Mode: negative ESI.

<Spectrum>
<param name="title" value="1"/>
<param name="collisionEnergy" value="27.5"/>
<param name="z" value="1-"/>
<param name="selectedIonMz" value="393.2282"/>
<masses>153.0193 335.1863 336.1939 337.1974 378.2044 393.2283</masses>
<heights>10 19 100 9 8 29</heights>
<assignment>"C7H5O4-" "C19H27O5- loss of C3H6O" "C19H28O5-•" "" "" "C22H33O6- precursor"</assignment>
</Spectrum>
C22H33O6-; most likely C22H34O6 as [M-H]-. No structure assigned.

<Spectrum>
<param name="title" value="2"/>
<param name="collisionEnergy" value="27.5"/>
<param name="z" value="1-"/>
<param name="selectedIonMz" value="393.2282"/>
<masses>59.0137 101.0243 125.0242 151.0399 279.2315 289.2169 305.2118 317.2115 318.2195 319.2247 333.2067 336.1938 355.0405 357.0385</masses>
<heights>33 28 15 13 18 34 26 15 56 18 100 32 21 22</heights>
<assignment>"C2H3O2-" "C4H5O3-" "C6H5O3-" "C8H7O3-" "" "C19H29O2-" "C19H29O3- loss of C3H4O3" "C20H29O3- loss of C2H4O3" "C20H30O3-•" "" "C20H29O4- loss of C2H4O2" "C19H28O5-•" "" ""</assignment>
</Spectrum>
Ion formula C22H33O6-; adduct and structure open.

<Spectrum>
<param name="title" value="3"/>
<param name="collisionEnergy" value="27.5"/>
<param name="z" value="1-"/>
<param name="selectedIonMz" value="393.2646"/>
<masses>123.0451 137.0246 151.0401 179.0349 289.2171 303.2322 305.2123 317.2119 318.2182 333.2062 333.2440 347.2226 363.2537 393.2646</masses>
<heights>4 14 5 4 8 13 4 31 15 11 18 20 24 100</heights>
<assignment>"C7H7O2-" "C7H5O3-" "C8H7O3-" "C9H7O4-" "C19H29O2-" "C20H31O2- loss of C3H6O3" "C19H29O3- loss of C4H8O2" "C20H29O3- loss of C3H8O2" "" "C20H29O4- loss of C3H8O" "C21H33O3- loss of C2H4O2" "C21H31O4- loss of C2H6O" "C22H35O4- loss of CH2O" "C23H37O5- precursor"</assignment>
</Spectrum>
Ion formula C23H37O5-; adduct and structure open.

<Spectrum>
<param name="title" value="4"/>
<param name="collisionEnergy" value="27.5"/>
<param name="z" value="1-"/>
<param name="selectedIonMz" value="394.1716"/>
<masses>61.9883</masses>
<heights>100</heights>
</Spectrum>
Precursor ion composition C16H28NO10-; no structure assigned.

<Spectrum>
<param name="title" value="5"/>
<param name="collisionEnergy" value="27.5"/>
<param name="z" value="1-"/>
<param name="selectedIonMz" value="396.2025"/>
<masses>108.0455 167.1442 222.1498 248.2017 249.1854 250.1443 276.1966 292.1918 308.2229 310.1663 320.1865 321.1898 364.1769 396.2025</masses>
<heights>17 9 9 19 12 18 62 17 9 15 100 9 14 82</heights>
<assignment>"C6H6NO-" "C11H19O-" "C13H20NO2-" "C16H26NO-" "C16H25O2-" "C14H20NO3-" "C17H26NO2-" "C17H26NO3-" "C18H30NO3- loss of C2O4" "C16H24NO5- loss of C4H6O2" "C18H26NO4- loss of C2H4O3" "" "C19H26NO6- loss of CH4O" "C20H30NO7- precursor"</assignment>
</Spectrum>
C20H30NO7-; most likely C20H31NO7 as [M-H]-. No structure assigned.

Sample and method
Study organism: Ardisia japonica
Mass spectrometer: Q Exactive
Title: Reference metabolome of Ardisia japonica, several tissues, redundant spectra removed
